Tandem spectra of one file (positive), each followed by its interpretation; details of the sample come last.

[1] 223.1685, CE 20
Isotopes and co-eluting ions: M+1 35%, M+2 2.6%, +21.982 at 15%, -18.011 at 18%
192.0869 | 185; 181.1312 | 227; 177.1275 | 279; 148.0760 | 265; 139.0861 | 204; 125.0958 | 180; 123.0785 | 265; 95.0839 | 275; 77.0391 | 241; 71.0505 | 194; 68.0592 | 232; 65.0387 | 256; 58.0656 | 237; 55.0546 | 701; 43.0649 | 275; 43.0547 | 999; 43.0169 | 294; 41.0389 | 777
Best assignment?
Ion formula C14H23O2+; adduct and structure open. (p = 0.91). RT = 504 s.
Peak assignments: 41.0389: C3H5+; 43.0169: C2H3O+; 43.0547: C3H7+; 55.0546: C4H7+; 65.0387: C5H5+; 77.0391: C6H5+; 125.0958: C8H13O+ (C6H10O lost); 177.1275: C12H17O+ (C2H6O lost)

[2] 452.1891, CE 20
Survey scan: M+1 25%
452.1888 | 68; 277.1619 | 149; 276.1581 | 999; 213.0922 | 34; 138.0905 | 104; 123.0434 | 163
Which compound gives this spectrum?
C22H30NO9+; most likely C22H29NO9 as [M+H]+. No structure assigned. Likely class: Organooxygen compounds. (p = 0.90). RT = 511 s.
Chance of each structure for C22H29NO9 [M+H]+: 0.08 O=C(O)C1OC(Oc2cc(CCC=CC(=O)N3CCCCC3)ccc2O)C(O)C(O)C1O (in silico); 0.03 O=C(O)C1OC(Oc2ccc(CCC=CC(=O)N3CCCCC3)cc2O)C(O)C(O)C1O (in silico); 0.89 something else
Peak assignments: 123.0434: C7H7O2+; 138.0905: C8H12NO+; 276.1581: C16H22NO3+; 452.1888: precursor

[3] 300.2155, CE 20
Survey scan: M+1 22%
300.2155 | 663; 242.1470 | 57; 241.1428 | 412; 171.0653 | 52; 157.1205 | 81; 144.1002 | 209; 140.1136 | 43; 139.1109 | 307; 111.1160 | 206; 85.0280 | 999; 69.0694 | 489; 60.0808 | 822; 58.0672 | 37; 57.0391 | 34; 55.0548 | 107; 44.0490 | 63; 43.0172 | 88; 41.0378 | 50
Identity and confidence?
Level 3: CAR 9:1 | C16H29NO4 | [M+H]+. RT = 499 s.
Peak assignments: 41.0378: C3H5+; 43.0172: C2H3O+; 44.0490: C2H6N+; 55.0548: C4H7+; 60.0808: C3H10N+; 69.0694: C5H9+; 85.0280: C4H5O2+; 111.1160: C8H15+; 139.1109: C9H15O+; 171.0653: C8H11O4+; 241.1428: C13H21O4+ (C3H9N lost); 300.2155: precursor

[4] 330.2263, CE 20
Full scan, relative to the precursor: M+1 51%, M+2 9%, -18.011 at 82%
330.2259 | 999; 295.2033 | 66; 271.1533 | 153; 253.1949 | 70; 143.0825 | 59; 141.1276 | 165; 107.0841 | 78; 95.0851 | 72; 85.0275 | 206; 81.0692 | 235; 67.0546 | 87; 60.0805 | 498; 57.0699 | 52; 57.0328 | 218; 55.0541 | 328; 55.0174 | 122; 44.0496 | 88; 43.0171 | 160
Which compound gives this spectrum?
No annotation. RT = 504 s

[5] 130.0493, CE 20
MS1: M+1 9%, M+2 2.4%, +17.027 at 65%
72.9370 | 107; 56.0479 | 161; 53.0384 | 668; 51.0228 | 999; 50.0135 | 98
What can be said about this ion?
Ion formula C5H8NO3+; adduct and structure open. Likely class: Carboxylic acids and derivatives. Possibly formed in the source. (p = 1.00). RT = 510 s.
Peak assignments: 51.0228: C4H3+ (CH5NO3 lost); 53.0384: C4H5+ (CH3NO3 lost)

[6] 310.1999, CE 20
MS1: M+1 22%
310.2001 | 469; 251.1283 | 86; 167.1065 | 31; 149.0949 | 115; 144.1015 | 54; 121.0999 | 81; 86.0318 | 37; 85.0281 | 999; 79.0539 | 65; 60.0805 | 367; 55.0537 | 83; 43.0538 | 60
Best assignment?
Lipid: CAR 10:3 (C17H27NO4, [M+H]+). RT = 511 s.
Peak assignments: 43.0538: C3H7+; 55.0537: C4H7+; 60.0805: C3H10N+; 79.0539: C6H7+; 85.0281: C4H5O2+; 121.0999: C9H13+; 144.1015: C7H14NO2+; 149.0949: C10H13O+; 310.2001: precursor

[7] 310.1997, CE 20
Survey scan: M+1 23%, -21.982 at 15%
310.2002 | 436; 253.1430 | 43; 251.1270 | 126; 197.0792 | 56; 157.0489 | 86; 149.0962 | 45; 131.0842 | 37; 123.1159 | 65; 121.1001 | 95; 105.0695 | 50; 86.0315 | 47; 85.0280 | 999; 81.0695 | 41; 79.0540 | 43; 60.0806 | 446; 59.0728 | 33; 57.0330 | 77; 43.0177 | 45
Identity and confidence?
[M+H]+ of CAR 10:3, C17H27NO4 (rule-based lipid annotation). RT = 498 s.
Peak assignments: 43.0177: C2H3O+; 57.0330: C3H5O+; 60.0806: C3H10N+; 79.0540: C6H7+; 81.0695: C6H9+; 85.0280: C4H5O2+; 105.0695: C8H9+; 121.1001: C9H13+; 123.1159: C9H15+; 149.0962: C10H13O+; 157.0489: C7H9O4+; 197.0792: C10H13O4+; 251.1270: C14H19O4+ (C3H9N lost); 253.1430: C14H21O4+ (C3H7N lost); 310.2002: precursor

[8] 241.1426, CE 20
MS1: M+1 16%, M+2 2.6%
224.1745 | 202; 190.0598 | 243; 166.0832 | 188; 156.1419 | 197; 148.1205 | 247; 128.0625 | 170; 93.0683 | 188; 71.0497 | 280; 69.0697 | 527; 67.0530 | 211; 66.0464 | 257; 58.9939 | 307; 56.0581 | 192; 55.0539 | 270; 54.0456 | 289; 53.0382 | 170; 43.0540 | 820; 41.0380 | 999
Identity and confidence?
Ion formula C13H21O4+; adduct and structure open. Possibly formed in the source. (p = 0.98). RT = 500 s.
Peak assignments: 41.0380: C3H5+; 43.0540: C3H7+; 53.0382: C4H5+; 55.0539: C4H7+; 67.0530: C5H7+; 69.0697: C5H9+; 71.0497: C4H7O+; 128.0625: C10H8+•

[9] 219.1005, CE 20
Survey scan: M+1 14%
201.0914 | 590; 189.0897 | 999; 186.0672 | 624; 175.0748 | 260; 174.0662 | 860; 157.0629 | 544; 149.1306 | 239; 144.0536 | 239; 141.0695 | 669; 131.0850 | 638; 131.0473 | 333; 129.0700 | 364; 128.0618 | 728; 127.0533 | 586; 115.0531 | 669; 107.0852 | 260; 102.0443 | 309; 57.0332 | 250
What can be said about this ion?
Ion formula C13H15O3+; adduct and structure open. (p = 0.97). RT = 511 s.
Peak assignments: 57.0332: C3H5O+; 107.0852: C8H11+; 115.0531: C9H7+; 127.0533: C10H7+ (C3H8O3 lost); 128.0618: C10H8+•; 129.0700: C10H9+ (C3H6O3 lost); 131.0850: C10H11+ (C3H4O3 lost); 141.0695: C11H9+ (C2H6O3 lost); 174.0662: C11H10O2+•; 175.0748: C11H11O2+ (C2H4O lost); 186.0672: C12H10O2+•; 189.0897: C12H13O2+ (CH2O lost)

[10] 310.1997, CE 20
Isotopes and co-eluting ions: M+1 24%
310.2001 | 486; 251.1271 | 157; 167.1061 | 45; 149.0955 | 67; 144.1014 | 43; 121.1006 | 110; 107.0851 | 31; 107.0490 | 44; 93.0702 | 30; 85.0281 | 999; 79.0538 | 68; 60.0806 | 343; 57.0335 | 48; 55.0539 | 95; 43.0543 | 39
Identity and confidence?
acylcarnitine; CAR 10:3; C17H27NO4; [M+H]+. RT = 512 s.
Peak assignments: 55.0539: C4H7+; 57.0335: C3H5O+; 60.0806: C3H10N+; 79.0538: C6H7+; 85.0281: C4H5O2+; 107.0490: C7H7O+; 121.1006: C9H13+; 144.1014: C7H14NO2+; 149.0955: C10H13O+; 167.1061: C10H15O2+; 251.1271: C14H19O4+ (C3H9N lost); 310.2001: precursor

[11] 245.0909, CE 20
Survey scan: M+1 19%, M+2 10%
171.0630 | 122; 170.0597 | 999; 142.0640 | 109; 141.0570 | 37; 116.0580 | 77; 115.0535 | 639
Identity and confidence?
C13H13N2O3+; most likely C13H12N2O3 as [M+H]+. No structure assigned. Likely class: Carboxylic acids and derivatives. (p = 0.98). RT = 507 s.
Chance of each structure for C13H12N2O3 [M+H]+: 0.30 Indolyl-3-acryloylglycine, O=C(O)CNC(=O)C=Cc1c[nH]c2ccccc12; 0.18 2-[3-(1H-indol-2-yl)prop-2-enoylamino]acetic acid, O=C(O)CNC(=O)C=Cc1cc2ccccc2[nH]1; 0.52 something else
Peak assignments: 115.0535: C9H7+; 142.0640: C10H8N+; 170.0597: C11H8NO+ (C2H5NO2 lost)

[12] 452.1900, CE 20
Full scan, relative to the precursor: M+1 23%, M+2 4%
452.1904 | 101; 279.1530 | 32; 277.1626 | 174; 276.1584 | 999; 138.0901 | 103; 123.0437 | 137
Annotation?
C22H30NO9+; most likely C22H29NO9 as [M+H]+. No structure assigned. Likely class: Organooxygen compounds. (p = 0.91). RT = 512 s.
Chance of each structure for C22H29NO9 [M+H]+: 0.08 O=C(O)C1OC(Oc2cc(CCC=CC(=O)N3CCCCC3)ccc2O)C(O)C(O)C1O (in silico); 0.03 O=C(O)C1OC(Oc2ccc(CCC=CC(=O)N3CCCCC3)cc2O)C(O)C(O)C1O (in silico); 0.89 something else
Peak assignments: 123.0437: C7H7O2+; 138.0901: C8H12NO+; 276.1584: C16H22NO3+; 452.1904: precursor

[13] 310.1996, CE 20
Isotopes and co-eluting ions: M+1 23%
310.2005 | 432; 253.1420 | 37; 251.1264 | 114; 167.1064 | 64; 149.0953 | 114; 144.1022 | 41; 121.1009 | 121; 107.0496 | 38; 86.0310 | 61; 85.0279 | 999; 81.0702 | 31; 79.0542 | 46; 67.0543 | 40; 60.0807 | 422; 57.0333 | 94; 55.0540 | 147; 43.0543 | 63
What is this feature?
Fragments are those of a acylcarnitine. Mass fits CAR 10:3, C17H27NO4, as [M+H]+. RT = 511 s.
Peak assignments: 43.0543: C3H7+; 55.0540: C4H7+; 57.0333: C3H5O+; 60.0807: C3H10N+; 67.0543: C5H7+; 79.0542: C6H7+; 85.0279: C4H5O2+; 121.1009: C9H13+; 144.1022: C7H14NO2+; 149.0953: C10H13O+; 167.1064: C10H15O2+; 251.1264: C14H19O4+ (C3H9N lost); 310.2005: precursor

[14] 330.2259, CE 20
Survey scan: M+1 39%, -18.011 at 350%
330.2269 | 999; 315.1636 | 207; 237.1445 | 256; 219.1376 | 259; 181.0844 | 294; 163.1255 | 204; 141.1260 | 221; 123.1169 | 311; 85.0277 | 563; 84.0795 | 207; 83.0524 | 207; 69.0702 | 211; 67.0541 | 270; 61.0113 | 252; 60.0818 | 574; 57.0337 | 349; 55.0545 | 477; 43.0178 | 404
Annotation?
Lipid: CAR 10:1;O (C17H31NO5, [M+H]+). Only the carbons, unsaturation and extra oxygens of the chain are known. RT = 501 s.
Peak assignments: 43.0178: C2H3O+; 55.0545: C4H7+; 57.0337: C3H5O+; 67.0541: C5H7+; 69.0702: C5H9+; 84.0795: C5H10N+; 85.0277: C4H5O2+; 123.1169: C9H15+; 141.1260: C9H17O+; 181.0844: C10H13O3+; 219.1376: C14H19O2+; 330.2269: precursor

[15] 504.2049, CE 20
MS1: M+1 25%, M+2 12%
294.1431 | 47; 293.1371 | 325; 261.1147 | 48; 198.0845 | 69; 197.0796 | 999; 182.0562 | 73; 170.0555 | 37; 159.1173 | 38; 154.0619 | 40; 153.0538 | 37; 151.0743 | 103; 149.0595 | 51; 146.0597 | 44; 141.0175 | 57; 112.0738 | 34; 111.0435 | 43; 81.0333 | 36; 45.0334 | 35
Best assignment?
C22H34NO12+; most likely C22H30O12 as [M+NH4]+. No structure assigned. (p = 0.91). RT = 498 s.
Peak assignments: 111.0435: C6H7O2+; 141.0175: C6H5O4+; 149.0595: C9H9O2+; 151.0743: C9H11O2+; 197.0796: C10H13O4+; 293.1371: C16H21O5+

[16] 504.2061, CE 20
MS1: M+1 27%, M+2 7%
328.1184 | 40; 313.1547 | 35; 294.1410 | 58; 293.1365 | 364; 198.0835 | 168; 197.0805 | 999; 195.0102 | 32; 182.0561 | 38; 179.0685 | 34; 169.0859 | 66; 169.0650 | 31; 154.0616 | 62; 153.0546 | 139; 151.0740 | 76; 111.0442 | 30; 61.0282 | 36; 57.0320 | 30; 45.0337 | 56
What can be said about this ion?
C22H34NO12+; most likely C22H30O12 as [M+NH4]+. No structure assigned. (p = 0.92). RT = 499 s.
Peak assignments: 45.0337: C2H5O+; 151.0740: C9H11O2+; 153.0546: C8H9O3+; 169.0859: C9H13O3+; 197.0805: C10H13O4+; 293.1365: C16H21O5+

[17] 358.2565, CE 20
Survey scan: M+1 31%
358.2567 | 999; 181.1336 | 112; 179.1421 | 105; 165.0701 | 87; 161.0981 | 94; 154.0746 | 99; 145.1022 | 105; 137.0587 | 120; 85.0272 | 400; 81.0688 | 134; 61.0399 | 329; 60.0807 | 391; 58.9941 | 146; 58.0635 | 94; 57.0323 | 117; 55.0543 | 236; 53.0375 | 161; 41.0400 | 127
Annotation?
Lipid: CAR 12:1;O (C19H35NO5, [M+H]+). Only the carbons, unsaturation and extra oxygens of the chain are known. RT = 511 s.
Peak assignments: 53.0375: C4H5+; 55.0543: C4H7+; 57.0323: C3H5O+; 60.0807: C3H10N+; 81.0688: C6H9+; 85.0272: C4H5O2+; 137.0587: C8H9O2+; 165.0701: C13H9+; 179.1421: C12H19O+; 358.2567: precursor

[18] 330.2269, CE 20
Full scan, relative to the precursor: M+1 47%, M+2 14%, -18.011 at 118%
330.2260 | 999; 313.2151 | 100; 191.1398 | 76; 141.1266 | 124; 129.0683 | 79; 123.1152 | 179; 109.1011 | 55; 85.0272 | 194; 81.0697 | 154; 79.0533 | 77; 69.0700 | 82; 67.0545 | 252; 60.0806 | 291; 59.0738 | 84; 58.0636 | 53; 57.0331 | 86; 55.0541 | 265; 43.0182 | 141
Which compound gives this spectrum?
No confident match or formula. RT = 503 s

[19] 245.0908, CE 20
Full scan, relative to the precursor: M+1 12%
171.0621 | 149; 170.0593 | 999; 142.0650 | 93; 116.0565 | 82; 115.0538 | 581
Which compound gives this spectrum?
C13H13N2O3+; most likely C13H12N2O3 as [M+H]+. No structure assigned. Likely class: Carboxylic acids and derivatives. (p = 1.00). RT = 508 s.
Chance of each structure for C13H12N2O3 [M+H]+: 0.30 Indolyl-3-acryloylglycine, O=C(O)CNC(=O)C=Cc1c[nH]c2ccccc12; 0.18 2-[3-(1H-indol-2-yl)prop-2-enoylamino]acetic acid, O=C(O)CNC(=O)C=Cc1cc2ccccc2[nH]1; 0.52 something else
Peak assignments: 115.0538: C9H7+; 142.0650: C10H8N+; 170.0593: C11H8NO+ (C2H5NO2 lost)

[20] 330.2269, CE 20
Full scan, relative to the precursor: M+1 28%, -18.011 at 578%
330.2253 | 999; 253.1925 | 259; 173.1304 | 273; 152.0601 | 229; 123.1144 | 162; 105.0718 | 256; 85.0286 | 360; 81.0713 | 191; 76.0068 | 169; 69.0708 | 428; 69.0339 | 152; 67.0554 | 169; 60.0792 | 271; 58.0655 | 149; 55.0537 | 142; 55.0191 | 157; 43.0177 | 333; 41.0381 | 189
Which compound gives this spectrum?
Fragments are those of a acylcarnitine. Mass fits CAR 10:1;O, C17H31NO5, as [M+H]+. RT = 500 s.
Peak assignments: 41.0381: C3H5+; 43.0177: C2H3O+; 55.0537: C4H7+; 58.0655: C3H8N+; 69.0339: C4H5O+; 85.0286: C4H5O2+; 330.2253: precursor

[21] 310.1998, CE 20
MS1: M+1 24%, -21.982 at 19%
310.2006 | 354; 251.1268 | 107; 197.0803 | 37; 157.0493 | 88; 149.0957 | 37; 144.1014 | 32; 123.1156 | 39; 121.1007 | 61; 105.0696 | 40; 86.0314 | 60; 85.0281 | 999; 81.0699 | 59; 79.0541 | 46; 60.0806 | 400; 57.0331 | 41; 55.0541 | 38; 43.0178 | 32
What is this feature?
CAR 10:3, C17H27NO4, [M+H]+; acylcarnitine by its class-specific fragments. The chain is known only by its carbons and double bonds. RT = 499 s.
Peak assignments: 57.0331: C3H5O+; 60.0806: C3H10N+; 79.0541: C6H7+; 81.0699: C6H9+; 85.0281: C4H5O2+; 121.1007: C9H13+; 157.0493: C7H9O4+; 251.1268: C14H19O4+ (C3H9N lost); 310.2006: precursor

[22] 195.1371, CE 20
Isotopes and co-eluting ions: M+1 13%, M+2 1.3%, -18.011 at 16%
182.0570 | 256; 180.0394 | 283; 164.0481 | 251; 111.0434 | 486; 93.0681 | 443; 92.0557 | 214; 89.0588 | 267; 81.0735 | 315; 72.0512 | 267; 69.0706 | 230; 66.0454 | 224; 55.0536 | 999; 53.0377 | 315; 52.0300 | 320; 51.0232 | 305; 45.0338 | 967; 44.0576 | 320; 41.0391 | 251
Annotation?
Ion formula C12H19O2+; adduct and structure open. (p = 0.99). RT = 498 s.
Peak assignments: 41.0391: C3H5+; 45.0338: C2H5O+; 51.0232: C4H3+; 53.0377: C4H5+; 55.0536: C4H7+; 111.0434: C6H7O2+ (C6H12 lost)

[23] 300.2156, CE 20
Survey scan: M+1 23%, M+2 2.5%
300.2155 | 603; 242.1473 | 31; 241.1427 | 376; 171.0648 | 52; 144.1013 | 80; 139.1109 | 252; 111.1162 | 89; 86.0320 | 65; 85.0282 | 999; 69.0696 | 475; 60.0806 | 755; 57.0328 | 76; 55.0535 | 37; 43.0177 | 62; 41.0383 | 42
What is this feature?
Level 3: CAR 9:1 | C16H29NO4 | [M+H]+. RT = 500 s.
Peak assignments: 41.0383: C3H5+; 43.0177: C2H3O+; 57.0328: C3H5O+; 60.0806: C3H10N+; 69.0696: C5H9+; 85.0282: C4H5O2+; 111.1162: C8H15+; 139.1109: C9H15O+; 144.1013: C7H14NO2+; 171.0648: C8H11O4+; 241.1427: C13H21O4+ (C3H9N lost); 300.2155: precursor

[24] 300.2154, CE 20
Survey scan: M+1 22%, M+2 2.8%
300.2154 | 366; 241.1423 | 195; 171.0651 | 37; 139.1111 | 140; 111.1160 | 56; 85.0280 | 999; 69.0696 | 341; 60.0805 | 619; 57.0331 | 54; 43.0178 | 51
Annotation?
acylcarnitine; CAR 9:1; C16H29NO4; [M+H]+. RT = 501 s.
Peak assignments: 43.0178: C2H3O+; 57.0331: C3H5O+; 60.0805: C3H10N+; 69.0696: C5H9+; 85.0280: C4H5O2+; 111.1160: C8H15+; 139.1111: C9H15O+; 241.1423: C13H21O4+ (C3H9N lost); 300.2154: precursor

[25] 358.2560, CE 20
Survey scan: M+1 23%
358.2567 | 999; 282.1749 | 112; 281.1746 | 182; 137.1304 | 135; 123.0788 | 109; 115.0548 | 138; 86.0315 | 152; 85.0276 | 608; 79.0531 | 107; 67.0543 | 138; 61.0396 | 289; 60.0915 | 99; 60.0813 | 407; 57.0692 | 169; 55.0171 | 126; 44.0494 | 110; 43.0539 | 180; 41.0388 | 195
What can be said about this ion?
Level 3: CAR 12:1;O | C19H35NO5 | [M+H]+. Only the carbons, unsaturation and extra oxygens of the chain are known. RT = 510 s.
Peak assignments: 41.0388: C3H5+; 43.0539: C3H7+; 44.0494: C2H6N+; 55.0171: C3H3O+; 57.0692: C4H9+; 60.0813: C3H10N+; 67.0543: C5H7+; 79.0531: C6H7+; 85.0276: C4H5O2+; 281.1746: C16H25O4+ (C3H11NO lost); 358.2567: precursor

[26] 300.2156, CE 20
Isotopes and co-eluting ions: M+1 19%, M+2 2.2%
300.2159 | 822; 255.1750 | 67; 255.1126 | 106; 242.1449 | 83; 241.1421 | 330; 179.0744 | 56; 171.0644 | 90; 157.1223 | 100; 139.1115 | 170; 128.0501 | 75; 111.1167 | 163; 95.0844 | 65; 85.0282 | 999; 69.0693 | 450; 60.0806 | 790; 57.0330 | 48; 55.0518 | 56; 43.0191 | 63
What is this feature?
acylcarnitine; CAR 9:1; C16H29NO4; [M+H]+. RT = 498 s.
Peak assignments: 57.0330: C3H5O+; 60.0806: C3H10N+; 69.0693: C5H9+; 85.0282: C4H5O2+; 95.0844: C7H11+; 111.1167: C8H15+; 139.1115: C9H15O+; 157.1223: C9H17O2+; 171.0644: C8H11O4+; 241.1421: C13H21O4+ (C3H9N lost); 300.2159: precursor

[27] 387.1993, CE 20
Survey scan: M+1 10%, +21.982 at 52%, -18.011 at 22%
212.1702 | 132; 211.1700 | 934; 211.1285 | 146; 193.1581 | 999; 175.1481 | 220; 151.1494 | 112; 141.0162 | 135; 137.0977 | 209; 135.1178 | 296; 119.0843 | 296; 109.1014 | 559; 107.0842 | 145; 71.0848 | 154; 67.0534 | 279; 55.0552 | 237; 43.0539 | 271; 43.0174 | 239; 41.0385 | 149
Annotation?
Ion formula C19H31O8+; adduct and structure open. (p = 0.95). RT = 508 s.
Peak assignments: 41.0385: C3H5+; 43.0174: C2H3O+; 43.0539: C3H7+; 67.0534: C5H7+; 71.0848: C5H11+; 107.0842: C8H11+; 109.1014: C8H13+; 119.0843: C9H11+; 175.1481: C13H19+; 193.1581: C13H21O+

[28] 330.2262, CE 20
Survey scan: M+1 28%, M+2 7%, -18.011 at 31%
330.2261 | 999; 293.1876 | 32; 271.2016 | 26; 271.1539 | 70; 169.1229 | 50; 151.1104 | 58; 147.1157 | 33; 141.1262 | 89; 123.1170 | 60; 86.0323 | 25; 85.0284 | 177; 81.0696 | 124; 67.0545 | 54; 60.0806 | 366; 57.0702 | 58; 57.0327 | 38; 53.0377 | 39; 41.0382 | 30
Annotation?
Lipid: CAR 10:1;O (C17H31NO5, [M+H]+). RT = 506 s.
Peak assignments: 41.0382: C3H5+; 53.0377: C4H5+; 57.0327: C3H5O+; 57.0702: C4H9+; 60.0806: C3H10N+; 67.0545: C5H7+; 81.0696: C6H9+; 85.0284: C4H5O2+; 123.1170: C9H15+; 141.1262: C9H17O+; 147.1157: C11H15+; 151.1104: C10H15O+; 271.1539: C14H23O5+ (C3H9N lost); 330.2261: precursor

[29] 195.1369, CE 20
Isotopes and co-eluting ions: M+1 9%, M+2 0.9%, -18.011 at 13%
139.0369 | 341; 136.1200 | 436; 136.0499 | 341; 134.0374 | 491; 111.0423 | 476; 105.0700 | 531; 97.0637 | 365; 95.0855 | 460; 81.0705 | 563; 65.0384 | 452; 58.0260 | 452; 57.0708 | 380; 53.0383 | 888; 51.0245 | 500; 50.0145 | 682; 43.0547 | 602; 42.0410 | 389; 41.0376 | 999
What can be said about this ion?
Ion formula C12H19O2+; adduct and structure open. (p = 0.99). RT = 502 s.
Chance of each structure for C12H18O2 [M+H]+: 0.19 C=C(C)C1CC=C(C)C(OC(C)=O)C1; 0.12 Sedanolide, CCCCC1OC(=O)C2=CCCCC21; 0.69 something else
Peak assignments: 41.0376: C3H5+; 43.0547: C3H7+; 50.0145: C4H2+•; 53.0383: C4H5+; 65.0384: C5H5+; 81.0705: C6H9+; 95.0855: C7H11+; 97.0637: C6H9O+ (C6H10O lost); 105.0700: C8H9+ (C4H10O2 lost)

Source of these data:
Sample origin: Homo sapiens
MS platform: Bruker TIMS tof MS
Study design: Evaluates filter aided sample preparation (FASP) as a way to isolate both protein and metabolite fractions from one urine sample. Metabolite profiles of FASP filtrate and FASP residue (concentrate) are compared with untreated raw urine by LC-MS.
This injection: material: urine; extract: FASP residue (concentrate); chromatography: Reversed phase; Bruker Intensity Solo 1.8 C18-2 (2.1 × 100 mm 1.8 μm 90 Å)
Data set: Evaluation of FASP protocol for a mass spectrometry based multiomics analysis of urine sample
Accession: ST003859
